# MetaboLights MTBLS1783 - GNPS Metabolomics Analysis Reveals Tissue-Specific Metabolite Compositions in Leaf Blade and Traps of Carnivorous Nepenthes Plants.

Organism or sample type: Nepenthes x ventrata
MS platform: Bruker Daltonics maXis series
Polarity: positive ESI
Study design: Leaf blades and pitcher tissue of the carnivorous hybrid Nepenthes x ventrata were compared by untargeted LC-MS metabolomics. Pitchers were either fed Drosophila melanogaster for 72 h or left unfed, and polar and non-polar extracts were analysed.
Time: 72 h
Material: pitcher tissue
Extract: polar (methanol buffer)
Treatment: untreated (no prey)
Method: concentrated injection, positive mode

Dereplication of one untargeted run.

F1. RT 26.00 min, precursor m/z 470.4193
strong (>30%): 270.2415 [C16H32NO2+]
medium (5-30%): 45.0327 [C2H5O+] 49.9819 57.0718 70.0671 85.1011 [C6H13+] 88.0748 [C4H10NO+] 89.0582 94.0766 106.0858 [C4H12NO2+] 123.1134 134.9812 175.1399 181.0808 187.0376 188.0397 203.0260 222.1387 227.2030 269.7535 271.2386 284.1694 288.2543 [C16H34NO3+ (loss of C12H22O)] 289.2557 302.0046 315.2609 337.3349 341.6624
ID: Composition C28H56NO4+; not identified further.
Candidates for C28H55NO4 [M+H]+, with the chance of each: 2-[dodecanoyl(2-hydroxyethyl)amino]ethyl dodecanoate, CCCCCCCCCCCC(=O)OCCN(CCO)C(=O)CCCCCCCCCCC, p=0.14; not listed, p=0.86

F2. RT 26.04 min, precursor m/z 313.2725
strong (>30%): 57.0331 [C3H5O+] 57.0705 [C4H9+] 71.0852 [C5H11+] 95.0848 [C7H11+] 313.2720 [precursor]
medium (5-30%): 55.0552 56.9863 57.0534 57.0878 79.0585 81.0699 [C6H9+] 84.0878 85.1026 90.0806 95.0997 107.0855 [C8H11+] 109.1004 [C8H13+] 111.1152 119.0831 123.1161 [C9H15+ (loss of C10H22O3)] 124.1178 125.1314 [C9H17+ (loss of C10H20O3)] 131.1090 132.1024 136.1196 151.1461 194.0650 221.2277
ID: Composition C19H37O3+; not identified further.

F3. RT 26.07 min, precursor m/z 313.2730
strong (>30%): 57.0336 [C3H5O+] 57.0704 [C4H9+] 71.0856 [C5H11+] 85.1008 [C6H13+] 95.0849 [C7H11+] 109.1012 [C8H13+] 313.2743 [precursor]
medium (5-30%): 58.0735 67.0535 [C5H7+] 69.0697 [C5H9+] 72.0435 80.0581 81.0697 [C6H9+] 83.0854 [C6H11+] 99.1203 110.8632 115.0532 121.1018 [C9H13+ (loss of C10H24O3)] 123.1207 135.1169 [C10H15+ (loss of C9H22O3)] 138.1428 145.0990 145.1159 155.1785 [C11H23+ (loss of C8H14O3)] 197.0056 239.2375 [C16H31O+ (loss of C3H6O2)] 241.1747 257.2462 [C16H33O2+ (loss of C3H4O)]
ID: Composition C19H37O3+; not identified further. Class: Glycerolipids.

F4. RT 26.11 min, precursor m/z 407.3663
strong (>30%): 81.0692 [C6H9+] 95.0854 [C7H11+] 107.0856 [C8H11+] 109.1006 [C8H13+] 119.0852 [C9H11+] 133.1011 [C10H13+] 135.1165 [C10H15+] 189.1632 [C14H21+] 203.1793 [C15H23+] 407.3666 [precursor]
medium (5-30%): 69.0695 [C5H9+] 93.0696 [C7H9+] 105.0689 [C8H9+] 111.1168 [C8H15+] 121.1018 [C9H13+] 123.1168 [C9H15+] 137.1326 [C10H17+] 145.1007 [C11H13+] 147.1160 [C11H15+] 149.1310 159.1164 [C12H15+] 161.1324 [C12H17+] 163.1478 [C12H19+] 177.1642 [C13H21+] 191.1794 [C14H23+] 217.1954 [C16H25+ (loss of C14H22)] 283.2397 297.2594
ID: Composition C30H47+; not identified further.

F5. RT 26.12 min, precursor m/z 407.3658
strong (>30%): 81.0692 [C6H9+] 93.0697 [C7H9+] 95.0848 [C7H11+] 107.0855 [C8H11+] 109.1011 [C8H13+] 121.1005 [C9H13+] 133.1006 [C10H13+] 177.1632 [C13H21+] 189.1638 [C14H21+] 203.1807 407.3670 [precursor]
medium (5-30%): 69.0697 [C5H9+] 83.0851 [C6H11+] 105.0692 [C8H9+] 119.0852 [C9H11+] 123.1164 [C9H15+] 135.1170 [C10H15+] 137.1316 [C10H17+] 145.1014 [C11H13+] 147.1172 [C11H15+] 149.1327 [C11H17+] 159.1160 [C12H15+] 163.1472 [C12H19+] 173.1322 [C13H17+] 217.1939 [C16H25+ (loss of C14H22)] 243.2118 283.2402 [C21H31+ (loss of C9H16)] 297.2589
ID: Composition C30H47+; not identified further.

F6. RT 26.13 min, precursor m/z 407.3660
strong (>30%): 81.0697 [C6H9+] 95.0852 [C7H11+] 107.0848 [C8H11+] 109.1010 [C8H13+] 119.0851 [C9H11+] 121.1016 [C9H13+] 133.1000 147.1171 [C11H15+] 203.1783 [C15H23+] 407.3659 [precursor]
medium (5-30%): 69.0699 [C5H9+] 93.0701 [C7H9+] 105.0699 [C8H9+] 123.1178 135.1166 [C10H15+] 137.1320 [C10H17+] 145.1010 [C11H13+] 149.1334 159.1157 [C12H15+] 161.1314 [C12H17+] 175.1489 177.1638 [C13H21+] 189.1642 [C14H21+] 191.1784 [C14H23+] 217.1968 231.2099 [C17H27+ (loss of C13H20)] 283.2427 [C21H31+ (loss of C9H16)] 311.2726 [C23H35+ (loss of C7H12)]
ID: Composition C30H47+; not identified further.

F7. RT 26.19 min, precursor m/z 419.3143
strong (>30%): 71.0863 [C5H11+] 149.0235 [C8H5O3+]
medium (5-30%): 57.0716 58.0640 72.0899 85.1006 [C6H13+] 89.0593 95.0911 107.0847 [C8H11+] 121.0406 125.0612 127.1508 132.8253 149.1484 150.0273 152.0876 153.0574 166.8913 167.0371 177.0932 177.1632 [C13H21+] 204.1160 215.1405 224.0477 308.0977 363.1776 393.1965 402.1375
ID: Ion C26H43O4+, likely [M+H]+ of C26H42O4; structure open. Class: Benzene and substituted derivatives.
Candidates for C26H42O4 [M+H]+, with the chance of each: Diisononyl phthalate, CC(C)CCCCCCOC(=O)c1ccccc1C(=O)OCCCCCCC(C)C, p=0.10; Maxacalcitol, C=C1C(=CC=C2CCCC3(C)C2CCC3C(C)OCCC(C)(C)O)CC(O)CC1O, p=0.08; Octyl decyl phthalate, CCCCCCCCCCOC(=O)c1ccccc1C(=O)OCCCCCCCC, p=0.05; CCCC(C)CC(C)COC(=O)c1ccccc1C(=O)OCCCC(C)CC(C)C, p=0.04; Dinonyl phthalate, CCCCCCCCCOC(=O)c1ccccc1C(=O)OCCCCCCCCC, p=0.04; not listed, p=0.69

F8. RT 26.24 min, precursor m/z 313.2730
strong (>30%): 57.0336 [C3H5O+] 57.0704 [C4H9+] 71.0858 [C5H11+] 313.2731 [precursor]
medium (5-30%): 45.0331 [C2H5O+] 55.0544 [C4H7+] 58.0735 67.0151 67.0555 69.0704 [C5H9+] 77.0379 [C6H5+] 79.0534 [C6H7+] 81.0706 [C6H9+] 83.0888 85.1014 [C6H13+] 95.0858 [C7H11+] 97.1015 [C7H13+] 98.1039 99.1168 [C7H15+] 103.0756 [C5H11O2+] 109.1011 [C8H13+] 113.0621 121.1017 [C9H13+ (loss of C10H24O3)] 239.2373 [C16H31O+ (loss of C3H6O2)] 240.2350 257.2451
weak (<5%): 84.0512 221.2262 [C16H29+ (loss of C3H8O3)]
ID: Composition C19H37O3+; not identified further. Class: Glycerolipids.

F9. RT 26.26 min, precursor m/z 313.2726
strong (>30%): 57.0334 [C3H5O+] 57.0697 [C4H9+] 71.0846 [C5H11+] 85.1017 [C6H13+] 313.2731 [precursor]
medium (5-30%): 58.0727 67.0535 [C5H7+] 69.0692 [C5H9+] 81.0684 83.0850 [C6H11+] 93.0704 [C7H9+] 95.0851 [C7H11+] 97.1013 [C7H13+] 109.1012 [C8H13+] 123.1150
weak (<5%): 56.0585 72.0877 79.0533 [C6H7+] 82.9058 85.0658 86.1046 96.0882 110.1027 113.1301 137.0607 137.1314 [C10H17+ (loss of C9H20O3)] 153.1333 257.2785
ID: Composition C19H37O3+; not identified further. Class: Glycerolipids.

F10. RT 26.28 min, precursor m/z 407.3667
strong (>30%): 95.0854 [C7H11+] 107.0850 [C8H11+] 109.1017 [C8H13+] 119.0845 [C9H11+] 121.1004 [C9H13+] 137.1317 [C10H17+] 145.1008 [C11H13+] 147.1151 149.1315 [C11H17+] 203.1781 [C15H23+] 283.2426 [C21H31+ (loss of C9H16)] 407.3671 [precursor]
medium (5-30%): 79.0554 83.0855 [C6H11+] 93.0694 [C7H9+] 105.0721 133.1003 [C10H13+] 135.1146 163.1483 [C12H19+] 177.1641 [C13H21+] 187.1505 189.1643 [C14H21+] 191.1792 [C14H23+] 201.1664 204.1818 215.1811 217.1927 231.2104 [C17H27+ (loss of C13H20)]
ID: Composition C30H47+; not identified further.

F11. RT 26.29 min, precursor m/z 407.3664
strong (>30%): 95.0855 [C7H11+] 107.0852 [C8H11+] 123.1172 [C9H15+] 203.1770 407.3658 [precursor]
medium (5-30%): 81.0706 [C6H9+] 93.0694 [C7H9+] 105.0688 [C8H9+] 109.1012 [C8H13+] 111.1157 [C8H15+] 119.0879 121.1006 [C9H13+] 133.1005 [C10H13+] 135.1160 [C10H15+] 137.1303 145.1007 [C11H13+] 147.1170 [C11H15+] 149.1327 [C11H17+] 161.1312 173.1329 [C13H17+] 175.1452 177.1631 [C13H21+] 201.1628 [C15H21+] 215.1792 [C16H23+ (loss of C14H24)] 231.2082 243.2083 271.2429 [C20H31+ (loss of C10H16)] 283.2424 [C21H31+ (loss of C9H16)]
ID: Composition C30H47+; not identified further.

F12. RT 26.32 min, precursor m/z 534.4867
strong (>30%): 262.2516 [C18H32N+] 263.2563 516.4781 [C34H62NO2+ (loss of H2O)] 534.4911 [precursor]
medium (5-30%): 57.0712 69.0698 [C5H9+] 71.0873 72.0430 81.0695 [C6H9+] 83.0898 89.0617 91.0526 94.0651 [C6H8N+] 105.0004 105.0698 [C8H9+] 109.1007 [C8H13+] 111.1161 [C8H15+] 133.0988 143.0163 147.1176 [C11H15+] 233.2263 [C17H29+] 243.1503 250.2537 [C17H32N+] 280.2654 282.2773 [C18H36NO+] 384.2899 504.4982 517.4711
ID: Composition C34H64NO3+; not identified further.

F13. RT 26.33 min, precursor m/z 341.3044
strong (>30%): 57.0339 [C3H5O+] 57.0696 [C4H9+] 71.0860 [C5H11+] 341.3050 [precursor]
medium (5-30%): 55.0538 [C4H7+] 67.0541 [C5H7+] 69.0698 [C5H9+] 81.0694 [C6H9+] 83.0851 [C6H11+] 85.1018 [C6H13+] 95.0858 [C7H11+] 97.1038 109.1032 113.1335 123.1175 [C9H15+] 163.1527 285.2792 [C18H37O2+ (loss of C3H4O)]
weak (<5%): 55.0753 72.0883 82.0726 86.1048 89.0590 103.0830 110.1039 112.1196 117.0555 240.2401 267.2705
ID: Composition C21H41O3+; not identified further.

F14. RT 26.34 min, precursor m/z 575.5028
strong (>30%): 81.0703 [C6H9+] 575.5035 [precursor]
medium (5-30%): 54.9776 57.0695 [C4H9+] 68.0562 71.0860 [C5H11+] 81.0280 81.0930 83.0845 [C6H11+] 85.1019 [C6H13+] 93.0702 [C7H9+] 95.0846 [C7H11+] 99.0807 [C6H11O+] 109.0994 111.1167 [C8H15+] 113.1083 121.1001 [C9H13+] 135.1182 149.1318 [C11H17+] 245.2226 263.2381 313.2744 [C19H37O3+]
weak (<5%): 55.0527 86.1079 108.0883 111.0787 127.0904 137.1323 [C10H17+]
ID: Composition C37H67O4+; not identified further.

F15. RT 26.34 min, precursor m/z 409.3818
strong (>30%): 81.0695 [C6H9+] 95.0853 [C7H11+] 109.1008 [C8H13+] 137.1336 409.3842 [precursor]
medium (5-30%): 69.0698 [C5H9+] 91.0518 97.1007 [C7H13+] 107.0846 [C8H11+] 110.1043 119.0838 121.0984 123.1161 [C9H15+] 133.1012 [C10H13+] 135.1142 147.1169 [C11H15+] 149.1329 [C11H17+] 161.1317 [C12H17+] 173.1368 175.1462 177.1630 [C13H21+] 195.1219 203.1783 [C15H23+] 204.1818 231.2108 [C17H27+ (loss of C13H22)] 259.2395 271.2406 [C20H31+ (loss of C10H18)] 285.2561 [C21H33+ (loss of C9H16)]
ID: Composition C30H49+; not identified further.

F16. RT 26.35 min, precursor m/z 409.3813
strong (>30%): 81.0710 93.0688 [C7H9+] 95.0857 [C7H11+] 107.0860 [C8H11+] 109.1012 [C8H13+] 121.1004 [C9H13+] 123.1170 [C9H15+] 137.1320 [C10H17+] 409.3835 [precursor]
medium (5-30%): 45.0333 69.0696 [C5H9+] 95.0141 96.0894 135.1188 147.1175 [C11H15+] 149.1311 165.1613 177.1614 189.1620 191.1799 [C14H23+] 195.1217 203.1792 [C15H23+] 205.1989 217.1947 [C16H25+ (loss of C14H24)] 231.2104 [C17H27+ (loss of C13H22)] 284.2482 [C21H32+•] 285.2585 [C21H33+ (loss of C9H16)] 407.3689
ID: Composition C30H49+; not identified further.

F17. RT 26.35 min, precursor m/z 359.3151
strong (>30%): 57.0704 [C4H9+] 71.0852 [C5H11+] 85.1003 [C6H13+] 95.0858 [C7H11+] 97.1002 [C7H13+] 341.3022
medium (5-30%): 55.0545 [C4H7+] 67.0553 69.0700 [C5H9+] 79.0563 81.0687 81.0820 83.0862 [C6H11+] 85.1163 97.0446 99.1163 [C7H15+] 109.0994 117.0612 123.1190 125.1321 [C9H17+] 126.1341 137.1332 [C10H17+] 139.1462 223.0987 267.2658 285.2811 303.2928 342.3104
ID: [M+H]+ of C21H42O4. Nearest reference: MG 18:0; the fit is partial. Branching and the place of the chain on the backbone are not determined.

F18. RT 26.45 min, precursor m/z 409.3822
strong (>30%): 81.0697 [C6H9+] 95.0846 [C7H11+] 109.1008 [C8H13+] 121.1003 [C9H13+] 123.1155 137.1321 [C10H17+] 149.1330 [C11H17+] 409.3837 [precursor]
medium (5-30%): 55.0535 [C4H7+] 57.0701 [C4H9+] 69.0693 [C5H9+] 83.0847 [C6H11+] 93.0697 [C7H9+] 97.1012 [C7H13+] 105.0674 107.0842 119.0848 [C9H11+] 133.1010 [C10H13+] 135.1175 [C10H15+] 147.1180 177.1616 189.1639 [C14H21+] 195.1248 203.1772 229.1967 231.2100 [C17H27+ (loss of C13H22)] 245.2291 259.2428 [C19H31+ (loss of C11H18)]
ID: Composition C30H49+; not identified further.

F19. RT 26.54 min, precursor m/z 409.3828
strong (>30%): 95.0848 [C7H11+] 107.0852 [C8H11+] 109.1014 [C8H13+] 119.0843 123.1166 [C9H15+] 137.1321 [C10H17+] 409.3802 [precursor]
medium (5-30%): 57.0699 [C4H9+] 69.0717 71.0855 [C5H11+] 81.0679 83.0842 89.0602 93.0701 [C7H9+] 96.0876 97.1019 [C7H13+] 111.1170 [C8H15+] 122.1026 131.0838 135.1177 138.1347 149.1329 [C11H17+] 161.1331 [C12H17+] 177.1628 [C13H21+] 187.1486 [C14H19+] 203.1771 231.2093 [C17H27+ (loss of C13H22)] 271.2434
ID: Composition C30H49+; not identified further.

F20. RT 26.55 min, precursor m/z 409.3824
strong (>30%): 81.0692 [C6H9+] 83.0860 [C6H11+] 85.0999 95.0855 [C7H11+] 107.0856 [C8H11+] 109.1014 [C8H13+] 121.1010 [C9H13+] 137.1327 [C10H17+] 175.1473 [C13H19+] 177.1618 409.3813 [precursor]
medium (5-30%): 55.0550 [C4H7+] 57.0696 [C4H9+] 89.0581 93.0695 [C7H9+] 93.0923 95.0144 96.0905 101.0436 108.0883 119.0974 122.1050 123.1152 136.1195 149.1341 163.1490 259.2426 [C19H31+ (loss of C11H18)] 297.2595
ID: Composition C30H49+; not identified further.

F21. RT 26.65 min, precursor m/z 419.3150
strong (>30%): 57.0700 [C4H9+] 71.0854 [C5H11+] 85.1005 [C6H13+] 149.0227 [C8H5O3+]
medium (5-30%): 72.0887 86.1062 121.0272 121.0377 127.1470 150.0276 167.0331
weak (<5%): 45.0339 109.0626 147.1180 151.0306 153.0552 166.9447 245.0831 293.1778
ID: [M+H]+ of C26H42O4. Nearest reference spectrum Diisononyl phthalate, c1ccc(C(=O)OCCCCCCC(C)C)c(C(=O)OCCCCCCC(C)C)c1; the fit is partial, so an isomer is as likely.

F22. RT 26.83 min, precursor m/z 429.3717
strong (>30%): 165.0900 [C10H13O2+] 429.3713 [precursor]
medium (5-30%): 55.0550 [C4H7+] 57.0704 [C4H9+] 71.0863 [C5H11+] 83.0891 85.0329 107.0844 125.0598 [C7H9O2+] 125.1336 131.0103 132.1381 135.0813 137.0947 149.0958 [C10H13O+] 151.0748 [C9H11O2+] 163.1105 [C11H15O+] 166.0960 167.0730 169.0241 175.1107 [C12H15O+] 177.0903 [C11H13O2+] 191.1057 [C12H15O2+] 205.1226 [C13H17O2+] 219.1379 [C14H19O2+] 247.1723 289.2161 [C19H29O2+ (loss of C10H20)] 331.2636 [C22H35O2+ (loss of C7H14)]
ID: Composition C29H49O2+; not identified further.
